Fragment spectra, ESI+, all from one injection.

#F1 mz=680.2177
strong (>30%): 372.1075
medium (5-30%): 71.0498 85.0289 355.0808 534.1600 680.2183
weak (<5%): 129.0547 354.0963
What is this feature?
Ion formula C31H38NO16+; adduct and structure open. Likely class: Flavonoids. (p = 0.92). tR 3.6 min.
Annotated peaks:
680.2183: precursor
534.1600: C25H28NO12+
372.1075: C19H18NO7+
355.0808: C19H15O7+
85.0289: C4H5O2+
71.0498: C4H7O+

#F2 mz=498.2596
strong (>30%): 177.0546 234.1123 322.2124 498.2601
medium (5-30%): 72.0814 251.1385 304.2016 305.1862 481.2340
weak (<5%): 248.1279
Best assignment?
Formula C27H35N3O6, ion [M+H]+. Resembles Di-feruloyl-spermidine (COc1cc(C=CC(=O)NCCCCNCCCNC(=O)C=Cc2ccc(O)c(OC)c2)ccc1O) but not peak for peak; possibly an isomer. Compound class: Benzenoids > Phenols. tR 4.5 min.
Annotated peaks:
498.2601: precursor
322.2124: C17H28N3O3+
305.1862: C17H25N2O3+
234.1123: C13H16NO3+
177.0546: C10H9O3+

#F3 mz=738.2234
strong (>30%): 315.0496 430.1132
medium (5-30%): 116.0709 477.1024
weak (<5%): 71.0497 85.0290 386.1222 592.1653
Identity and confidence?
Ion C33H40NO18+, likely [M+H]+ of C33H39NO18; structure open. Likely class: Flavonoids. (p = 0.97). tR 3.8 min.
Possible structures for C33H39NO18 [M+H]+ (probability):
CC1OC(OCC2OC(Oc3c(-c4ccc(O)c(O)c4)oc4c(CN5CCCC5C(=O)O)c(O)cc(O)c4c3=O)C(O)C(O)C2O)C(O)C(O)C1O (in silico): 0.13
not listed: 0.87
Annotated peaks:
477.1024: C22H21O12+
430.1132: C21H20NO9+
315.0496: C16H11O7+
116.0709: C5H10NO2+

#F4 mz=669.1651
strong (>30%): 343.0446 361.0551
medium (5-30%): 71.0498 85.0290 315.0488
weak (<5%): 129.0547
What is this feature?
Ion C29H33O18+, likely [M+H]+ of C29H32O18; structure open. (p = 0.94). tR 4.0 min.
Annotated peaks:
361.0551: C17H13O9+
343.0446: C17H11O8+
129.0547: C6H9O3+
85.0290: C4H5O2+
71.0498: C4H7O+

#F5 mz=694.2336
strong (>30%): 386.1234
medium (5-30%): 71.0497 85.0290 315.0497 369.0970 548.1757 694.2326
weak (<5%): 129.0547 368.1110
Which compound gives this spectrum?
Ion C32H40NO16+, likely [M+H]+ of C32H39NO16; structure open. Likely class: Flavonoids. (p = 0.96). tR 3.9 min.
Annotated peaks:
694.2326: precursor
548.1757: C26H30NO12+
386.1234: C20H20NO7+
369.0970: C20H17O7+
315.0497: C16H11O7+
129.0547: C6H9O3+
85.0290: C4H5O2+
71.0497: C4H7O+

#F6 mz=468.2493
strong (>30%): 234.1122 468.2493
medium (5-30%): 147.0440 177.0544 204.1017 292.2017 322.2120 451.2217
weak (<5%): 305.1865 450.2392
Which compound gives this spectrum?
Ion formula C26H34N3O5+; adduct and structure open. (p = 1.00). tR 4.3 min.
Annotated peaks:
468.2493: precursor
450.2392: C26H32N3O4+ loss of H2O
322.2120: C17H28N3O3+
305.1865: C17H25N2O3+
292.2017: C16H26N3O2+
234.1122: C13H16NO3+
204.1017: C12H14NO2+
177.0544: C10H9O3+
147.0440: C9H7O2+

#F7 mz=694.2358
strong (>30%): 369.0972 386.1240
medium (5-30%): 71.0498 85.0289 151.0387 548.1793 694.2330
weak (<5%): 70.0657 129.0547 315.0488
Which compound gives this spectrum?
Ion C32H40NO16+, likely [M+H]+ of C32H39NO16; structure open. Likely class: Flavonoids. (p = 0.94). tR 4.1 min.
Annotated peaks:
694.2330: precursor
548.1793: C26H30NO12+
386.1240: C20H20NO7+
369.0972: C20H17O7+
151.0387: C8H7O3+
129.0547: C6H9O3+
85.0289: C4H5O2+
71.0498: C4H7O+

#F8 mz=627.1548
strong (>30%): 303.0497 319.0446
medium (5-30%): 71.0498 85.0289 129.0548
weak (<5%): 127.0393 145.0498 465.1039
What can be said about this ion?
Ion C27H31O17+, likely [M+H]+ of C27H30O17; structure open. Likely class: Flavonoids. (p = 0.98). tR 3.6 min.
Annotated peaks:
319.0446: C15H11O8+
303.0497: C15H11O7+
145.0498: C6H9O4+
129.0548: C6H9O3+
85.0289: C4H5O2+
71.0498: C4H7O+

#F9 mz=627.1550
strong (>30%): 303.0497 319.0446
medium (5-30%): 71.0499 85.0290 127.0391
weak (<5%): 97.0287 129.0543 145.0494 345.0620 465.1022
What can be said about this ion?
Ion C27H31O17+, likely [M+H]+ of C27H30O17; structure open. Likely class: Flavonoids. (p = 0.98). tR 3.7 min.
Annotated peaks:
465.1022: C21H21O12+
319.0446: C15H11O8+
303.0497: C15H11O7+
145.0494: C6H9O4+
129.0543: C6H9O3+
127.0391: C6H7O3+
85.0290: C4H5O2+
71.0499: C4H7O+

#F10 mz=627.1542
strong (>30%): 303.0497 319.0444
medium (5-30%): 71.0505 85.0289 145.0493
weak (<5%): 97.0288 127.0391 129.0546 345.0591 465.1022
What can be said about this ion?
Ion formula C27H31O17+; adduct and structure open. Likely class: Flavonoids. (p = 1.00). tR 3.9 min.
Annotated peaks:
319.0444: C15H11O8+
303.0497: C15H11O7+
145.0493: C6H9O4+
85.0289: C4H5O2+

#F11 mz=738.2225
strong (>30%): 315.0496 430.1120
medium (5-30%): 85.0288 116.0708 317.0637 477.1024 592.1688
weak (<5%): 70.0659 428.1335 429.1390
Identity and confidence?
Ion C33H40NO18+, likely [M+H]+ of C33H39NO18; structure open. Likely class: Flavonoids. (p = 0.97). tR 3.9 min.
Possible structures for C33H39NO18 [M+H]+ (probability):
CC1OC(OCC2OC(Oc3c(-c4ccc(O)c(O)c4)oc4c(CN5CCCC5C(=O)O)c(O)cc(O)c4c3=O)C(O)C(O)C2O)C(O)C(O)C1O (in silico): 0.13
not listed: 0.87
Annotated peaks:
592.1688: C27H30NO14+
477.1024: C22H21O12+
430.1120: C18H22O12+•
429.1390: C19H25O11+
315.0496: C16H11O7+
116.0708: C5H10NO2+
85.0288: C4H5O2+

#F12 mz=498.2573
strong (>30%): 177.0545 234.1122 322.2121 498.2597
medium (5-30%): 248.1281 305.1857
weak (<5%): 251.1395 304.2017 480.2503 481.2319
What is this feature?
Formula C27H35N3O6, ion [M+H]+. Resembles Di-feruloyl-spermidine (COc1cc(C=CC(=O)NCCCCNCCCNC(=O)C=Cc2ccc(O)c(OC)c2)ccc1O) but not peak for peak; possibly an isomer. Belongs to Benzenoids / Phenols. tR 4.4 min.
Annotated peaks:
498.2597: precursor
322.2121: C17H28N3O3+
305.1857: C17H25N2O3+
234.1122: C13H16NO3+
177.0545: C10H9O3+

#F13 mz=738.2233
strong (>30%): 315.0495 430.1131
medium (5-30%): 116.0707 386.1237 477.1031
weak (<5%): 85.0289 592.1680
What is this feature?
Ion C33H40NO18+, likely [M+H]+ of C33H39NO18; structure open. Likely class: Flavonoids. (p = 0.97). tR 3.8 min.
Possible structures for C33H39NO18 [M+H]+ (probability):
CC1OC(OCC2OC(Oc3c(-c4ccc(O)c(O)c4)oc4c(CN5CCCC5C(=O)O)c(O)cc(O)c4c3=O)C(O)C(O)C2O)C(O)C(O)C1O (in silico): 0.13
not listed: 0.87
Annotated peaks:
477.1031: C22H21O12+
430.1131: C21H20NO9+
386.1237: C20H20NO7+
315.0495: C16H11O7+
116.0707: C5H10NO2+
85.0289: C4H5O2+

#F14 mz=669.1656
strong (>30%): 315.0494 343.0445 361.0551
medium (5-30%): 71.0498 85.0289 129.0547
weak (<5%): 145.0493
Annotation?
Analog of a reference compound (CC1OC(OCC2OC(Oc3c(-c4cccc(O)c4O)oc4cc(O)cc(O)c4c3=O)C(O)C(O)C2O)C(O)C(O)C1O); mass difference +58.0055, +C2H2O2. Ion C29H33O18+, neutral C29H32O18. Treat the relationship as a lead only. tR 4.3 min.
Annotated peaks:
361.0551: C17H13O9+
343.0445: C17H11O8+
315.0494: C16H11O7+
145.0493: C6H9O4+
129.0547: C6H9O3+
85.0289: C4H5O2+
71.0498: C4H7O+

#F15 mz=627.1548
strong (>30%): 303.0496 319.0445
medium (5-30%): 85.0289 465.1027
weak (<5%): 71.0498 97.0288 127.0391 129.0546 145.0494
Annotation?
Ion C27H31O17+, likely [M+H]+ of C27H30O17; structure open. Likely class: Flavonoids. (p = 0.98). tR 4.0 min.
Annotated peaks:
465.1027: C21H21O12+
319.0445: C15H11O8+
303.0496: C15H11O7+
145.0494: C6H9O4+
85.0289: C4H5O2+
71.0498: C4H7O+

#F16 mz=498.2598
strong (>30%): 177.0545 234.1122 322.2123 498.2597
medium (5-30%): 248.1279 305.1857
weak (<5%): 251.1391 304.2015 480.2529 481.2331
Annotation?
[M+H]+, C27H35N3O6, COc1cc(C=CC(=O)NCCCCNCCCNC(=O)C=Cc2ccc(O)c(OC)c2)ccc1O, Di-feruloyl-spermidine [level 2] No standard was run, so an isomer is possible. Belongs to Benzenoids / Phenols. tR 4.3 min.
Annotated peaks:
498.2597: precursor
322.2123: C17H28N3O3+
305.1857: C17H25N2O3+
234.1122: C13H16NO3+ from *CCCNC(=O)C=Cc1ccc(O)c(OC)c1
177.0545: C10H9O3+ feruloyl acylium

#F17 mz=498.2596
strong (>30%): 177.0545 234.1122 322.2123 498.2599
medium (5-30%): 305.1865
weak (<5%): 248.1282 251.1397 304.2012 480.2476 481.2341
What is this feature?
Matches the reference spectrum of Di-feruloyl-spermidine. Formula C27H35N3O6, ion [M+H]+, structure COc1cc(C=CC(=O)NCCCCNCCCNC(=O)C=Cc2ccc(O)c(OC)c2)ccc1O. Compound class: Phenols. tR 4.3 min.
Annotated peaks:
498.2599: precursor
322.2123: C17H28N3O3+
305.1865: C17H25N2O3+
234.1122: C13H16NO3+ from *CCCNC(=O)C=Cc1ccc(O)c(OC)c1
177.0545: C10H9O3+ feruloyl acylium

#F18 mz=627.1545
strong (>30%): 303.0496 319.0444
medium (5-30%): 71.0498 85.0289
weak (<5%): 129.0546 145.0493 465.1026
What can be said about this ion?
Ion C27H31O17+, likely [M+H]+ of C27H30O17; structure open. Likely class: Flavonoids. (p = 0.98). tR 3.9 min.
Annotated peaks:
319.0444: C15H11O8+
303.0496: C15H11O7+
129.0546: C6H9O3+
85.0289: C4H5O2+
71.0498: C4H7O+

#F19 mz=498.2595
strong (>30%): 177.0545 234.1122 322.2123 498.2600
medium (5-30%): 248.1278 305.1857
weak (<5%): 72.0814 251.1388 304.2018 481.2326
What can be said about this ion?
C27H35N3O6, [M+H]+: Di-feruloyl-spermidine or an isomer (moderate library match). COc1cc(C=CC(=O)NCCCCNCCCNC(=O)C=Cc2ccc(O)c(OC)c2)ccc1O. (Benzenoids > Phenols). tR 4.3 min.
Annotated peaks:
498.2600: precursor
322.2123: C17H28N3O3+
305.1857: C17H25N2O3+
234.1122: C13H16NO3+
177.0545: C10H9O3+

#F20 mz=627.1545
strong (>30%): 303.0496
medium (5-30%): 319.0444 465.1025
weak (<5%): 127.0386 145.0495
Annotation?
Ion formula C27H31O17+; adduct and structure open. Likely class: Flavonoids. (p = 0.99). tR 3.8 min.
Possible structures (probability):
Delphinidin 3,5-diglucoside, OCC1OC(Oc2cc3c(OC4OC(CO)C(O)C(O)C4O)cc(O)cc3[o+]c2-c2cc(O)c(O)c(O)c2)C(O)C(O)C1O as [M]+: 0.17
q-Gal-glu, O=c1c(OC2OC(CO)C(O)C(O)C2O)c(-c2ccc(O)c(O)c2)oc2cc(OC3OC(CO)C(O)C(O)C3O)cc(O)c12 as [M+H]+: 0.08
not listed: 0.75
Annotated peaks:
465.1025: C21H21O12+
319.0444: C15H11O8+
303.0496: C15H11O7+

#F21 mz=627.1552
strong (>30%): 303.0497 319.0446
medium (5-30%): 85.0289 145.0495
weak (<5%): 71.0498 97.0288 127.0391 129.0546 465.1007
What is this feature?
Ion formula C27H31O17+; adduct and structure open. Likely class: Flavonoids. (p = 1.00). tR 4.1 min.
Annotated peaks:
319.0446: C15H11O8+
303.0497: C15H11O7+
145.0495: C6H9O4+
127.0391: C6H7O3+
85.0289: C4H5O2+
71.0498: C4H7O+

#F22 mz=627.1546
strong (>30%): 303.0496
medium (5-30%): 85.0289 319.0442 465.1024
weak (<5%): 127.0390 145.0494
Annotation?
[M+H]+ of C27H30O17: Quercetin 3-O-sophoroside, O=c1c(OC2OC(CO)C(O)C(O)C2OC2OC(CO)C(O)C(O)C2O)c(-c2ccc(O)c(O)c2)oc2cc(O)cc(O)c12, or an isomer much like it. Likely class: Flavonoids. (p = 0.94). tR 4.0 min.
Possible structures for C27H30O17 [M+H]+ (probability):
q-Gal-glu, O=c1c(OC2OC(CO)C(O)C(O)C2O)c(-c2ccc(O)c(O)c2)oc2cc(OC3OC(CO)C(O)C(O)C3O)cc(O)c12: 0.24
Quercetin 3-gentiobioside, O=c1c(OC2OC(COC3OC(CO)C(O)C(O)C3O)C(O)C(O)C2O)c(-c2ccc(O)c(O)c2)oc2cc(O)cc(O)c12: 0.07
Quercetin 3-O-sophoroside, O=c1c(OC2OC(CO)C(O)C(O)C2OC2OC(CO)C(O)C(O)C2O)c(-c2ccc(O)c(O)c2)oc2cc(O)cc(O)c12: 0.07
Quercetin-3,4'-O-di-beta-glucoside, O=c1c(OC2OC(CO)C(O)C(O)C2O)c(-c2ccc(OC3OC(CO)C(O)C(O)C3O)c(O)c2)oc2cc(O)cc(O)c12: 0.04
Quercetin 3-beta-laminaribioside, O=c1c(OC2OC(CO)C(O)C(OC3OC(CO)C(O)C(O)C3O)C2O)c(-c2ccc(O)c(O)c2)oc2cc(O)cc(O)c12: 0.04
not listed: 0.54
Annotated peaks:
465.1024: C21H21O12+
303.0496: C15H11O7+
85.0289: C4H5O2+

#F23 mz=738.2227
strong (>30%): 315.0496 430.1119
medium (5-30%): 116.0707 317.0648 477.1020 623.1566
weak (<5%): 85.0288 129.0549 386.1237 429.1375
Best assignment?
Ion C33H40NO18+, likely [M+H]+ of C33H39NO18; structure open. Likely class: Flavonoids. (p = 0.96). tR 3.9 min.
Possible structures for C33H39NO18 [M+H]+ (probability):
CC1OC(OCC2OC(Oc3c(-c4ccc(O)c(O)c4)oc4c(CN5CCCC5C(=O)O)c(O)cc(O)c4c3=O)C(O)C(O)C2O)C(O)C(O)C1O (in silico): 0.13
not listed: 0.87
Annotated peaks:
477.1020: C22H21O12+
430.1119: C18H22O12+•
315.0496: C16H11O7+
116.0707: C5H10NO2+
85.0288: C4H5O2+

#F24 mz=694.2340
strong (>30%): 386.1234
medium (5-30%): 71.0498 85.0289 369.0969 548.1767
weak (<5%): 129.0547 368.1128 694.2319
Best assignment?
Ion C32H40NO16+, likely [M+H]+ of C32H39NO16; structure open. Likely class: Flavonoids. (p = 0.96). tR 4.1 min.
Annotated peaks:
694.2319: precursor
548.1767: C26H30NO12+
386.1234: C20H20NO7+
369.0969: C20H17O7+
368.1128: C20H18NO6+
129.0547: C6H9O3+
85.0289: C4H5O2+
71.0498: C4H7O+

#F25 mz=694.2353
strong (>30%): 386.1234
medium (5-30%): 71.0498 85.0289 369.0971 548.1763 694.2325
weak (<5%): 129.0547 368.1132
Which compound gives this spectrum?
Ion C32H40NO16+, likely [M+H]+ of C32H39NO16; structure open. Likely class: Flavonoids. (p = 0.96). tR 4.0 min.
Annotated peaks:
694.2325: precursor
548.1763: C26H30NO12+
386.1234: C20H20NO7+
369.0971: C20H17O7+
368.1132: C20H18NO6+
129.0547: C6H9O3+
85.0289: C4H5O2+
71.0498: C4H7O+

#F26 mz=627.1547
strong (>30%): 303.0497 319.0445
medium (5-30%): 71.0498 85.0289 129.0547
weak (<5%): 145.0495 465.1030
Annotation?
Ion C27H31O17+, likely [M+H]+ of C27H30O17; structure open. Likely class: Flavonoids. (p = 0.98). tR 3.9 min.
Annotated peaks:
319.0445: C15H11O8+
303.0497: C15H11O7+
129.0547: C6H9O3+
85.0289: C4H5O2+
71.0498: C4H7O+

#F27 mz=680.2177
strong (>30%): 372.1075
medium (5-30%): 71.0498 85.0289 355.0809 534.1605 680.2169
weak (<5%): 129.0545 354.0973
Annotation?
Ion formula C31H38NO16+; adduct and structure open. Likely class: Flavonoids. (p = 0.92). tR 3.7 min.
Annotated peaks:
680.2169: precursor
534.1605: C25H28NO12+
372.1075: C19H18NO7+
355.0809: C19H15O7+
129.0545: C6H9O3+
85.0289: C4H5O2+
71.0498: C4H7O+

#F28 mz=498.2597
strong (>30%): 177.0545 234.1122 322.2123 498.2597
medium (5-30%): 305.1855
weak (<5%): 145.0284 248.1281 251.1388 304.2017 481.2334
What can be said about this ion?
[M+H]+ of Di-feruloyl-spermidine (C27H35N3O6); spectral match. c1cc(C=CC(=O)NCCCCNCCCNC(=O)C=Cc2ccc(O)c(OC)c2)cc(OC)c1O A positional isomer or stereoisomer could give the same spectrum. Compound class: Benzenoids / Phenols. tR 4.3 min.
Annotated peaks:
498.2597: precursor
322.2123: C17H28N3O3+
305.1855: C17H25N2O3+
234.1122: C13H16NO3+ from *CCCNC(=O)C=Cc1ccc(O)c(OC)c1
177.0545: C10H9O3+ feruloyl acylium
145.0284: C9H5O2+

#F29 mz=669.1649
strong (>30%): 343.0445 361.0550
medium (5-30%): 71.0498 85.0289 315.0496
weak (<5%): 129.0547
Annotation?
Ion C29H33O18+, likely [M+H]+ of C29H32O18; structure open. (p = 0.94). tR 4.0 min.
Annotated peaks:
361.0550: C17H13O9+
343.0445: C17H11O8+
315.0496: C16H11O7+
129.0547: C6H9O3+
85.0289: C4H5O2+
71.0498: C4H7O+

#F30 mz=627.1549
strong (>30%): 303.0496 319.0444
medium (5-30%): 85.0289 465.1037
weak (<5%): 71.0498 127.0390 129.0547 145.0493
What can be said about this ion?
Ion C27H31O17+, likely [M+H]+ of C27H30O17; structure open. Likely class: Flavonoids. (p = 0.98). tR 3.5 min.
Annotated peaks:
465.1037: C21H21O12+
319.0444: C15H11O8+
303.0496: C15H11O7+
85.0289: C4H5O2+

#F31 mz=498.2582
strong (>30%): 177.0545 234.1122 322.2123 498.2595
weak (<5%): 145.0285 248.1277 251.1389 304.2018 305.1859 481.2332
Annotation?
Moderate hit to Di-feruloyl-spermidine, COc1cc(C=CC(=O)NCCCCNCCCNC(=O)C=Cc2ccc(O)c(OC)c2)ccc1O; C27H35N3O6 as [M+H]+. The formula is firmer than the structure. Class: Phenols. tR 4.3 min.
Annotated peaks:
498.2595: precursor
322.2123: C17H28N3O3+
305.1859: C17H25N2O3+
234.1122: C13H16NO3+
177.0545: C10H9O3+
145.0285: C9H5O2+

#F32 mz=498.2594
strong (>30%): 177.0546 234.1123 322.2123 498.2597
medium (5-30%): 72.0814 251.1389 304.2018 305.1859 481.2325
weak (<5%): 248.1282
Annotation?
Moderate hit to Di-feruloyl-spermidine, COc1cc(C=CC(=O)NCCCCNCCCNC(=O)C=Cc2ccc(O)c(OC)c2)ccc1O; C27H35N3O6 as [M+H]+. The formula is firmer than the structure. Compound class: Benzenoids > Phenols. tR 4.4 min.
Annotated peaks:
498.2597: precursor
322.2123: C17H28N3O3+
305.1859: C17H25N2O3+
234.1123: C13H16NO3+
177.0546: C10H9O3+

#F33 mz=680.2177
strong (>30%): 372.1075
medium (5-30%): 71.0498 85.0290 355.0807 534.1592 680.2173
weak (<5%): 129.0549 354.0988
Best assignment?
Ion formula C31H38NO16+; adduct and structure open. Likely class: Flavonoids. (p = 0.92). tR 3.7 min.
Annotated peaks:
680.2173: precursor
372.1075: C19H18NO7+
355.0807: C19H15O7+
354.0988: C19H16NO6+
85.0290: C4H5O2+
71.0498: C4H7O+

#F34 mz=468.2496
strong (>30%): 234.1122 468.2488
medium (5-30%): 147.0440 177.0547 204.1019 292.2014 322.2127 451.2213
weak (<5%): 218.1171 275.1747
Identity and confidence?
Ion formula C26H34N3O5+; adduct and structure open. (p = 1.00). tR 4.3 min.
Annotated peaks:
468.2488: precursor
322.2127: C17H28N3O3+
234.1122: C13H16NO3+
204.1019: C12H14NO2+
177.0547: C10H9O3+
147.0440: C9H7O2+

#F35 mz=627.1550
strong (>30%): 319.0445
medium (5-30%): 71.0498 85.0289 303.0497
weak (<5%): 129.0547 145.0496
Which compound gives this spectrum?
Ion formula C27H31O17+; adduct and structure open. Likely class: Flavonoids. (p = 1.00). tR 3.9 min.
Annotated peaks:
319.0445: C15H11O8+
303.0497: C15H11O7+
129.0547: C6H9O3+
85.0289: C4H5O2+
71.0498: C4H7O+

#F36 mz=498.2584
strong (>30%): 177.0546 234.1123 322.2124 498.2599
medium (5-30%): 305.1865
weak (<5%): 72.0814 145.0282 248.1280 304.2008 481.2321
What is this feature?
[M+H]+ of C27H35N3O6. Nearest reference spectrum Di-feruloyl-spermidine, COc1cc(C=CC(=O)NCCCCNCCCNC(=O)C=Cc2ccc(O)c(OC)c2)ccc1O; the fit is partial, so an isomer is as likely. Class: Benzenoids > Phenols. tR 4.4 min.
Annotated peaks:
498.2599: precursor
322.2124: C17H28N3O3+
305.1865: C17H25N2O3+
234.1123: C13H16NO3+
177.0546: C10H9O3+
145.0282: C9H5O2+

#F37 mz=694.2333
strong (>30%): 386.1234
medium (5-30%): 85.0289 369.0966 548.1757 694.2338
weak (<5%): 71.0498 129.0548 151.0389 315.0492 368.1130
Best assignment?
Ion C32H40NO16+, likely [M+H]+ of C32H39NO16; structure open. Likely class: Flavonoids. (p = 0.96). tR 3.9 min.
Annotated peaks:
694.2338: precursor
548.1757: C26H30NO12+
386.1234: C20H20NO7+
369.0966: C20H17O7+
85.0289: C4H5O2+
71.0498: C4H7O+

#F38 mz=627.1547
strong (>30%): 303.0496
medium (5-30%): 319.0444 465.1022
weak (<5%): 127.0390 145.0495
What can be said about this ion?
Ion formula C27H31O17+; adduct and structure open. Likely class: Flavonoids. (p = 0.99). tR 3.8 min.
Possible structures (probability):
Delphinidin 3,5-diglucoside, OCC1OC(Oc2cc3c(OC4OC(CO)C(O)C(O)C4O)cc(O)cc3[o+]c2-c2cc(O)c(O)c(O)c2)C(O)C(O)C1O as [M]+: 0.16
q-Gal-glu, O=c1c(OC2OC(CO)C(O)C(O)C2O)c(-c2ccc(O)c(O)c2)oc2cc(OC3OC(CO)C(O)C(O)C3O)cc(O)c12 as [M+H]+: 0.08
not listed: 0.76
Annotated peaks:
465.1022: C21H21O12+
319.0444: C15H11O8+
303.0496: C15H11O7+

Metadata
Species: Styphnolobium japonicum
Instrument: Orbitrap Fusion
Setting: botanical garden, adult live plants
Title: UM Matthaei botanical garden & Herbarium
